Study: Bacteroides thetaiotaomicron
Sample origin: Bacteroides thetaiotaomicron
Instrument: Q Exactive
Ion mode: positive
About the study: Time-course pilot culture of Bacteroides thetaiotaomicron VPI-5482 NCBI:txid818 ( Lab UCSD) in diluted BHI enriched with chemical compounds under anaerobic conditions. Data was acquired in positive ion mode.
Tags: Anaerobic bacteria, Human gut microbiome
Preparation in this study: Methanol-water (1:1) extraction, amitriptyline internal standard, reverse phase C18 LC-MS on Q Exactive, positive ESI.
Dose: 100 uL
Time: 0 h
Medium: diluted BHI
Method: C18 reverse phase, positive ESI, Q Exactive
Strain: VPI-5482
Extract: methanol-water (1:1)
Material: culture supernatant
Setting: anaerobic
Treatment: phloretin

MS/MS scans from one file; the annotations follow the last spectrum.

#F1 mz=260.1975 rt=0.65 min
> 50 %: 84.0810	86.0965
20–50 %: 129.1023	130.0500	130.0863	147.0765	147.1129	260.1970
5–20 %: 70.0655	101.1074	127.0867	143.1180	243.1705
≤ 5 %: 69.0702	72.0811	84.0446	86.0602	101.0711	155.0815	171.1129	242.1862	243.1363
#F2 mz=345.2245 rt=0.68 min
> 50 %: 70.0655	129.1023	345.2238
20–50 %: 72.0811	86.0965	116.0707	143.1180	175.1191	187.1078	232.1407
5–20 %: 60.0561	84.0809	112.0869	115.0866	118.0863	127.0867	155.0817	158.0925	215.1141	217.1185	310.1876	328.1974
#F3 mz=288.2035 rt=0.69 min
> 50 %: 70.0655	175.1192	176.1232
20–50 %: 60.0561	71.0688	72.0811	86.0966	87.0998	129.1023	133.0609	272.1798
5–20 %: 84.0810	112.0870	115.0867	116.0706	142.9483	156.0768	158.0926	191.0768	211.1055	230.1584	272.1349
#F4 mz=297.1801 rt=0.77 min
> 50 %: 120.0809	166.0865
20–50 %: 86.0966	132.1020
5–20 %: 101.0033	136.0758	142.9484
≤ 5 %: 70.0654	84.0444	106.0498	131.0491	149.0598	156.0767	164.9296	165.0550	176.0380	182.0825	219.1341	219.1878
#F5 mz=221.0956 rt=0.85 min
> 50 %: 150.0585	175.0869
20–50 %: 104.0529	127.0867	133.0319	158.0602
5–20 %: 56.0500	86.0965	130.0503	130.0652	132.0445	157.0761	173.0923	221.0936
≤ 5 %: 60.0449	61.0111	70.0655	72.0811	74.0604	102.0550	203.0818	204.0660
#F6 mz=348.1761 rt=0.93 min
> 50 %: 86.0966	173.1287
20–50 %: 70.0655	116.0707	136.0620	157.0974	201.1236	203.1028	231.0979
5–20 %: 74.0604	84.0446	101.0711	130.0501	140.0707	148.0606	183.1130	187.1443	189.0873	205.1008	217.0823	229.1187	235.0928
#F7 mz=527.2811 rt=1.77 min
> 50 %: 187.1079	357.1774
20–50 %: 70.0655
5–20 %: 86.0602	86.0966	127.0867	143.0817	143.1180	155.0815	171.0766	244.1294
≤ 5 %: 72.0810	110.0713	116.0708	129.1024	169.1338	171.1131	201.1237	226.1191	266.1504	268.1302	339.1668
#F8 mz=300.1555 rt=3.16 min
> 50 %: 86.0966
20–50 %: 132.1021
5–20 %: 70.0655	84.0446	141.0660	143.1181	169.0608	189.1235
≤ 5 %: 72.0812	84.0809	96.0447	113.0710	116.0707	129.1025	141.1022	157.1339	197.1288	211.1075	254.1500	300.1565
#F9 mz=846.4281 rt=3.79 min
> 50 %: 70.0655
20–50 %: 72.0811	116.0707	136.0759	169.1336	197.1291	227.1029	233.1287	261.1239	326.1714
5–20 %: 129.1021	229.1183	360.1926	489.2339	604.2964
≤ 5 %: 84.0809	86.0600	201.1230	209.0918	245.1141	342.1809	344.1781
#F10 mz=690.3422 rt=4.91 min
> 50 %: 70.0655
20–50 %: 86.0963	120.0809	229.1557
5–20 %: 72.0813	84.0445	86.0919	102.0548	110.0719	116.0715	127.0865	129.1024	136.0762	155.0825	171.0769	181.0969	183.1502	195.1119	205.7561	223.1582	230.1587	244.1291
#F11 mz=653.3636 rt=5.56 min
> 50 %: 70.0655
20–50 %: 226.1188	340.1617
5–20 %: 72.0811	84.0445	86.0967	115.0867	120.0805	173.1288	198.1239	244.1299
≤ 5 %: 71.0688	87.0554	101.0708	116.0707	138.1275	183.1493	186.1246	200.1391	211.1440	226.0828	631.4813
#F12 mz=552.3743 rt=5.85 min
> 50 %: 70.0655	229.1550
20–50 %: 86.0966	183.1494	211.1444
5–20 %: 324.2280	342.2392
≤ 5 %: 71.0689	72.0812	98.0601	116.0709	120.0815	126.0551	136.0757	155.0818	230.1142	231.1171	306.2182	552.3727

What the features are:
F1 (260.1975): C12H26N3O3+; most likely C12H25N3O3 as [M+H]+. No structure assigned. Class: Carboxylic acids and derivatives.
Ranked candidates for C12H25N3O3 [M+H]+: 0.13 leucyllysine, CC(C)CC(N)C(=O)NC(CCCCN)C(=O)O | 0.04 isoleucyl-lysine, CCC(C)C(N)C(=O)NC(CCCCN)C(=O)O | 0.83 none of these
Peak assignments: 260.1970 = precursor | 243.1705 = C12H23N2O3+ (NH3 lost) | 242.1862 = C12H24N3O2+ (H2O lost) | 147.1129 = C6H15N2O2+ | 147.0765 = C5H11N2O3+ | 143.1180 = C7H15N2O+ | 130.0863 = C6H12NO2+ | 130.0500 = C5H8NO3+ | 129.1023 = C6H13N2O+ | 127.0867 = C6H11N2O+ | 101.1074 = C5H13N2+ | 86.0965 = C5H12N+ | 84.0810 = C5H10N+ | 84.0446 = C4H6NO+ | 70.0655 = C4H8N+
F2 (345.2245): C14H29N6O4+; most likely C14H28N6O4 as [M+H]+. No structure assigned. Class: Polypeptides.
Peak assignments: 345.2238 = precursor | 328.1974 = C14H26N5O4+ (NH3 lost) | 310.1876 = C14H24N5O3+ (H2O + NH3 lost) | 232.1407 = C8H18N5O3+ | 217.1185 = C9H17N2O4+ | 215.1141 = C8H15N4O3+ | 187.1078 = C8H15N2O3+ | 175.1191 = C6H15N4O2+ | 158.0925 = C6H12N3O2+ | 155.0817 = C7H11N2O2+ | 143.1180 = C7H15N2O+ | 129.1023 = C6H13N2O+ | 127.0867 = C6H11N2O+ | 118.0863 = C5H12NO2+ | 116.0707 = C5H10NO2+ | 115.0866 = C5H11N2O+ | 112.0869 = C5H10N3+ | 86.0965 = C5H12N+ | 84.0809 = C5H10N+ | 72.0811 = C4H10N+ | 70.0655 = C4H8N+
F3 (288.2035): C12H26N5O3+; most likely C12H25N5O3 as [M+H]+. No structure assigned. Class: Carboxylic acids and derivatives.
Peak assignments: 175.1192 = C6H15N4O2+ | 158.0926 = C6H12N3O2+ | 156.0768 = C6H10N3O2+ | 133.0609 = C4H9N2O3+ | 129.1023 = C6H13N2O+ | 116.0706 = C5H10NO2+ | 115.0867 = C5H11N2O+ | 112.0870 = C5H10N3+ | 86.0966 = C5H12N+ | 84.0810 = C5H10N+ | 72.0811 = C4H10N+ | 70.0655 = C4H8N+
F4 (297.1801): Composition C15H25N2O4+; not identified further. Class: Carboxylic acids and derivatives.
Peak assignments: 166.0865 = C9H12NO2+ | 136.0758 = C8H10NO+ | 132.1020 = C6H14NO2+ | 120.0809 = C8H10N+ | 86.0966 = C5H12N+
F5 (221.0956): C8H17N2O3S+; most likely C8H16N2O3S as [M+H]+. No structure assigned. Class: Carboxylic acids and derivatives.
Ranked candidates for C8H16N2O3S [M+H]+: 0.30 Alanyl-methionine, CSCCC(NC(=O)C(C)N)C(=O)O | 0.70 none of these
Peak assignments: 221.0936 = precursor | 173.0923 = C7H13N2O3+ (CH4S lost) | 150.0585 = C5H12NO2S+ (C3H5NO lost) | 133.0319 = C5H9O2S+ (C3H8N2O lost) | 130.0503 = C5H8NO3+ (C3H9NS lost) | 127.0867 = C6H11N2O+ (C2H6O2S lost) | 104.0529 = C4H10NS+ | 86.0965 = C5H12N+ | 70.0655 = C4H8N+ | 56.0500 = C3H6N+
F6 (348.1761): C14H26N3O7+; most likely C14H25N3O7 as [M+H]+. No structure assigned. Class: Polypeptides.
Ranked candidates for C14H25N3O7 [M+H]+: 0.14 Leu-Ser-Glu, CC(C)CC(N)C(=O)NC(CO)C(=O)NC(CCC(=O)O)C(=O)O | 0.86 none of these
Peak assignments: 235.0928 = C8H15N2O6+ | 231.0979 = C9H15N2O5+ | 229.1187 = C10H17N2O4+ | 217.0823 = C8H13N2O5+ | 203.1028 = C8H15N2O4+ | 201.1236 = C9H17N2O3+ | 189.0873 = C7H13N2O4+ | 187.1443 = C9H19N2O2+ | 183.1130 = C9H15N2O2+ | 173.1287 = C8H17N2O2+ | 157.0974 = C7H13N2O2+ | 148.0606 = C5H10NO4+ | 140.0707 = C7H10NO2+ | 130.0501 = C5H8NO3+ | 116.0707 = C5H10NO2+ | 101.0711 = C4H9N2O+ | 86.0966 = C5H12N+ | 84.0446 = C4H6NO+ | 74.0604 = C3H8NO+ | 70.0655 = C4H8N+
F7 (527.2811): C23H39N6O8+; most likely C23H38N6O8 as [M+H]+. No structure assigned.
Ranked candidates for C23H38N6O8 [M+H]+: 0.08 CC(C)CC(NC(=O)CN)C(=O)N1CC(O)CC1C(=O)NCC(=O)N1CCCC1C(=O)NC(C)C(=O)O (in silico) | 0.04 CCC(C)C(NC(=O)CN)C(=O)N1CC(O)CC1C(=O)NCC(=O)N1CCCC1C(=O)NC(C)C(=O)O (in silico) | 0.88 none of these
Peak assignments: 357.1774 = C15H25N4O6+ | 244.1294 = C10H18N3O4+ | 187.1079 = C8H15N2O3+ | 171.0766 = C7H11N2O3+ | 155.0815 = C7H11N2O2+ | 143.1180 = C7H15N2O+ | 143.0817 = C6H11N2O2+ | 127.0867 = C6H11N2O+ | 86.0966 = C5H12N+ | 86.0602 = C4H8NO+ | 70.0655 = C4H8N+
F8 (300.1555): C13H22N3O5+; most likely C13H21N3O5 as [M+H]+. No structure assigned.
Ranked candidates for C13H21N3O5 [M+H]+: 0.15 CC(C)CC(NC(=O)CNC(=O)C1CCC(=O)N1)C(=O)O (in silico) | 0.85 none of these
Peak assignments: 300.1565 = precursor | 211.1075 = C10H15N2O3+ (C3H7NO2 lost) | 189.1235 = C8H17N2O3+ | 169.0608 = C7H9N2O3+ | 143.1181 = C7H15N2O+ | 141.0660 = C6H9N2O2+ | 132.1021 = C6H14NO2+ | 86.0966 = C5H12N+ | 84.0446 = C4H6NO+ | 70.0655 = C4H8N+
F9 (846.4281): C40H60N7O13+; most likely C40H59N7O13 as [M+H]+. No structure assigned. Class: Polypeptides.
Peak assignments: 261.1239 = C14H17N2O3+ | 233.1287 = C13H17N2O2+ | 229.1183 = C10H17N2O4+ | 227.1029 = C10H15N2O4+ | 197.1291 = C10H17N2O2+ | 169.1336 = C9H17N2O+ | 136.0759 = C8H10NO+ | 129.1021 = C6H13N2O+ | 116.0707 = C5H10NO2+ | 72.0811 = C4H10N+ | 70.0655 = C4H8N+
F10 (690.3422): C30H49N7NaO10+; most likely C30H49N7O10 as [M+Na]+. No structure assigned. Another ion of the same compound would help confirm this.
Peak assignments: 183.1502 = C10H19N2O+ | 181.0969 = C9H13N2O2+ | 171.0769 = C7H11N2O3+ | 136.0762 = C8H10NO+ | 129.1024 = C6H13N2O+ | 127.0865 = C6H11N2O+ | 120.0809 = C8H10N+ | 116.0715 = C5H10NO2+ | 110.0719 = C5H8N3+ | 102.0548 = C4H8NO2+ | 86.0963 = C5H12N+ | 84.0445 = C4H6NO+ | 72.0813 = C4H10N+ | 70.0655 = C4H8N+
F11 (653.3636): Composition C29H49N8O9+; not identified further.
Peak assignments: 226.1188 = C10H16N3O3+ | 226.0828 = C9H12N3O4+ | 211.1440 = C11H19N2O2+ | 200.1391 = C9H18N3O2+ | 198.1239 = C9H16N3O2+ | 173.1288 = C8H17N2O2+ | 120.0805 = C8H10N+ | 115.0867 = C5H11N2O+ | 86.0967 = C5H12N+ | 84.0445 = C4H6NO+ | 72.0811 = C4H10N+ | 70.0655 = C4H8N+
F12 (552.3743): C28H50N5O6+; most likely C28H49N5O6 as [M+H]+. No structure assigned. Class: Carboxylic acids and derivatives.
Ranked candidates for C28H49N5O6 [M+H]+: 0.22 CC(C)CC(N)C(=O)N1CCCC1C(=O)NC(CC(C)C)C(=O)N1CCCC1C(=O)NC(CC(C)C)C(=O)O | 0.14 CCC(C)C(N)C(=O)N1CCCC1C(=O)NC(C(=O)N1CCCC1C(=O)NC(C(=O)O)C(C)CC)C(C)CC (in silico) | 0.64 none of these
Peak assignments: 552.3727 = precursor | 342.2392 = C17H32N3O4+ | 324.2280 = C17H30N3O3+ | 230.1142 = C9H16N3O4+ | 229.1550 = C11H21N2O3+ | 211.1444 = C11H19N2O2+ | 183.1494 = C10H19N2O+ | 98.0601 = C5H8NO+ | 86.0966 = C5H12N+ | 70.0655 = C4H8N+
